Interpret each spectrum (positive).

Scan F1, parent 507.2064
high (> 30 %): 69.0702 [C5H9+] 89.0598 [C4H9O2+] 105.0546 [C4H9O3+] 115.0754 [C6H11O2+] 145.0496 [C6H9O4+] 177.0758 [C7H13O5+] 217.0711 [C9H13O6+] 249.0963 [C10H17O7+] | mid (10–30 %): 97.0650 [C6H9O+] 131.0707 [C6H11O3+] 203.0907 [C9H15O5+] | low (≤ 10 %): 86.0964 132.1021 169.0857 [C9H13O3+]
Annotation: Tentative composition C22H35O13+. Another ion of the same compound would help confirm this. (p = 0.81). RT = 5.3 min

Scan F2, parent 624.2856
high (> 30 %): 69.0702 [C5H9+] 97.0649 [C6H9O+] 115.0754 [C6H11O2+] 169.0860 [C9H13O3+] 241.1072 [C12H17O5+] | mid (10–30 %): 89.0598 [C4H9O2+] 145.0496 [C6H9O4+] 187.0966 [C9H15O4+] 217.0710 [C9H13O6+] 259.1182 [C12H19O6+] 313.1273 [C15H21O7+] 331.1390 [C15H23O8+] | low (≤ 10 %): 289.0910 403.1588 [C18H27O10+]
Annotation: Likely formula C27H42O15 ([M+NH4]+, ion C27H46NO15+). (p = 0.98). RT = 5.3 min

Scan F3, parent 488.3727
high (> 30 %): 86.0966 [C5H12N+] 132.1020 [C6H14NO2+] | mid (10–30 %): 69.0703 [C5H9+] 81.0702 [C6H9+] 161.1326 [C12H17+] 321.2576 339.2682 [C24H35O+ (loss of C6H15NO3)] 470.3625 [C30H48NO3+ (loss of H2O)] | low (≤ 10 %): 75.0267 95.0855 [C7H11+] 121.1013 [C9H13+] 149.1326 [C11H17+] 173.1325 [C13H17+] 175.1488 [C13H19+]
Annotation: Ion formula C30H50NO4+; adduct and structure open. (p = 1.00). RT = 5.3 min

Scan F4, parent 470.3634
high (> 30 %): 86.0966 [C5H12N+] 132.1019 [C6H14NO2+] | mid (10–30 %): 80.9481 81.0700 [C6H9+] 107.0858 [C8H11+] 147.1171 [C11H15+] 159.1170 [C12H15+] 161.1325 [C12H17+] 201.1645 [C15H21+] 321.2577 [C24H33+ (loss of C6H15NO3)] 339.2686 [C24H35O+ (loss of C6H13NO2)] 345.1802 447.2421 470.3595 [C30H48NO3+ (precursor)]
Annotation: Ion formula C30H48NO3+; adduct and structure open. Likely class: Steroids and steroid derivatives. (p = 1.00) Co-elutes with F3, which gives this ion as a fragment: possibly formed in the source. RT = 5.3 min

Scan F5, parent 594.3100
high (> 30 %): 69.0703 [C5H9+] 97.0649 [C6H9O+] 115.0755 [C6H11O2+] 169.0861 [C9H13O3+] | mid (10–30 %): 180.1020 [C10H14NO2+] 187.0965 [C9H15O4+] 241.1073 [C12H17O5+] 259.1176 [C12H19O6+] 301.1641 [C15H25O6+] 331.1389 [C15H23O8+] | low (≤ 10 %): 145.0495 [C6H9O4+] 283.1536 [C15H23O5+] 355.1763 [C18H27O7+] 445.2060 [C21H33O10+ (loss of C6H15NO3)]
Annotation: Likely formula C27H44O13 ([M+NH4]+, ion C27H48NO13+). (p = 0.95). RT = 5.4 min

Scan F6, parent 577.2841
high (> 30 %): 69.0702 [C5H9+] 97.0649 [C6H9O+] 115.0755 [C6H11O2+] 169.0859 [C9H13O3+] | mid (10–30 %): 187.0966 [C9H15O4+] 241.1073 [C12H17O5+] 259.1181 [C12H19O6+] | low (≤ 10 %): 89.0599 [C4H9O2+] 145.0496 [C6H9O4+] 283.1539 [C15H23O5+] 301.1633 331.1379 [C15H23O8+] 355.1747 [C18H27O7+] 373.1848
Annotation: Ion formula C27H45O13+; adduct and structure open. Another ion of the same compound would help confirm this. (p = 0.91). RT = 5.4 min

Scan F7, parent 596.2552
high (> 30 %): 69.0703 [C5H9+] 89.0598 [C4H9O2+] 97.0649 [C6H9O+] 115.0756 [C6H11O2+] 145.0497 [C6H9O4+] 217.0712 [C9H13O6+] 321.1178 [C13H21O9+] | mid (10–30 %): 105.0548 [C4H9O3+] 169.0862 [C9H13O3+] 177.0762 [C7H13O5+] 180.1020 [C10H14NO2+] 187.0967 [C9H15O4+] 241.1072 [C12H17O5+] 249.0968 [C10H17O7+]
Annotation: Formula only (level 4): C25H38O15, [M+NH4]+. RT = 5.6 min

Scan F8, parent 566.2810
high (> 30 %): 69.0703 [C5H9+] 97.0650 [C6H9O+] 115.0756 [C6H11O2+] 169.0863 [C9H13O3+] | mid (10–30 %): 89.0599 [C4H9O2+] 105.0548 [C4H9O3+] 145.0502 [C6H9O4+] 187.0969 [C9H15O4+] 241.1077 [C12H17O5+] 259.1186 [C12H19O6+] 331.1393 [C15H23O8+] | low (≤ 10 %): 73.0651 177.0754 [C7H13O5+] 217.0716 [C9H13O6+]
Annotation: Likely formula C25H40O13 ([M+NH4]+, ion C25H44NO13+). (p = 0.98). RT = 5.6 min

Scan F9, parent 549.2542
high (> 30 %): 69.0703 [C5H9+] 97.0650 [C6H9O+] 115.0755 [C6H11O2+] 169.0863 [C9H13O3+] | mid (10–30 %): 105.0550 [C4H9O3+] 187.0965 [C9H15O4+] 241.1078 [C12H17O5+] | low (≤ 10 %): 89.0601 [C4H9O2+] 131.0707 145.0499 [C6H9O4+] 180.1020 217.0714 [C9H13O6+] 259.1182 [C12H19O6+] 331.1400 [C15H23O8+]
Annotation: Ion formula C25H41O13+; adduct and structure open. Another ion of the same compound would help confirm this. (p = 0.95). RT = 5.7 min

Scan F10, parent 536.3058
high (> 30 %): 69.0703 [C5H9+] 97.0650 [C6H9O+] 115.0755 [C6H11O2+] 129.0912 [C7H13O2+] | mid (10–30 %): 169.0867 [C9H13O3+] 187.0967 [C9H15O4+] 301.1650 [C15H25O6+] | low (≤ 10 %): 73.0652 91.9116 130.0949 201.1119 259.1173 315.1802 373.1865 [C18H29O8+ (loss of C7H17NO3)]
Annotation: Likely formula C25H42O11 ([M+NH4]+, ion C25H46NO11+). (p = 0.98). RT = 5.8 min

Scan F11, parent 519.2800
high (> 30 %): 69.0703 [C5H9+] 115.0756 [C6H11O2+] 129.0911 [C7H13O2+] | mid (10–30 %): 97.0652 [C6H9O+] | low (≤ 10 %): 86.0965 91.9112 123.0825 169.0857 187.0974 [C9H15O4+] 205.7594 454.2544
Annotation: Ion formula C25H43O11+; adduct and structure open. Another ion of the same compound would help confirm this. (p = 0.95). RT = 5.8 min

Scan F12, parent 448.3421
high (> 30 %): 60.0813 [C3H10N+] 85.0285 [C4H5O2+] 448.3438 [C27H46NO4+ (precursor)] | mid (10–30 %): 67.0547 [C5H7+] 81.0702 [C6H9+] 95.0856 [C7H11+] 395.2958 [C27H39O2+ (loss of 2 H2O + NH3)] | low (≤ 10 %): 69.0705 [C5H9+] 79.0543 [C6H7+] 90.9187 107.0856 [C8H11+] 109.1014 [C8H13+] 213.1659 413.3032
Annotation: Ion formula C27H46NO4+; adduct and structure open. Likely class: Fatty Acyls. (p = 1.00). RT = 6.4 min

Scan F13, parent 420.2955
high (> 30 %): 89.0598 [C4H9O2+] 91.0390 [C3H7O3+] 145.0496 [C6H9O4+] 259.2269 [C15H31O3+ (loss of C6H11NO4)] | mid (10–30 %): 57.0703 [C4H9+] 63.0445 [C2H7O2+] 71.0859 [C5H11+] 85.1014 [C6H13+] 90.9768 117.0547 [C5H9O3+] | low (≤ 10 %): 80.9482 135.0652 [C5H11O4+] 158.9640 216.9231
Annotation: Likely formula C21H38O7 ([M+NH4]+, ion C21H42NO7+). (p = 0.91). RT = 7.9 min.
Possible structures for C21H38O7 [M+NH4]+ (probability): 14% CCCCCCCCCCCCOC(=O)C(C)OC(=O)C(C)OC(=O)C(C)O (in silico) | 86% none of these

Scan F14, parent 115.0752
high (> 30 %): 69.0703 [C5H9+ (loss of CH2O2)] | mid (10–30 %): 73.0651 [C4H9O+ (loss of C2H2O)] | low (≤ 10 %): 55.0548 [C4H7+ (loss of C2H4O2)] 74.9380 97.0650 [C6H9O+ (loss of H2O)] 115.0755 [C6H11O2+ (precursor)]
Annotation: Ion formula C6H11O2+; adduct and structure open. (p = 1.00). RT = 8.0 min

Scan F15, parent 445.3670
high (> 30 %): 165.0912 [C10H13O2+] | mid (10–30 %): 69.0702 [C5H9+] 163.1116 [C11H15O+] | low (≤ 10 %): 57.0704 [C4H9+] 83.0856 [C6H11+] 97.1012 [C7H13+] 115.0756 149.0964 [C10H13O+] 151.0759 [C9H11O2+] 166.0947 177.0916 [C11H13O2+] 191.1069 [C12H15O2+] 203.1068 205.1224 [C13H17O2+]
Annotation: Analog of alpha-Tocopherol (Cc1c(C)c2c(c(C)c1O)CCC(C)(CCCC(C)CCCC(C)CCCC(C)C)O2); mass difference +13.9793, +O -H2. Likely C29H48O3, observed as [M+H]+. The formula is firmer than the structure. RT = 8.2 min

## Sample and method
Organism: Rattus norvegicus
Acquired on: Q Exactive
Preparation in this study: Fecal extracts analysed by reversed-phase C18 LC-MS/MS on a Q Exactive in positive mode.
Treatment: control diet
Setting: chronic disruption of rhythms
Material: feces
Study: ONR Primary - Rat - fecal
Tags: ONR, Stool, metabolomics, sleep, GNPS
Repository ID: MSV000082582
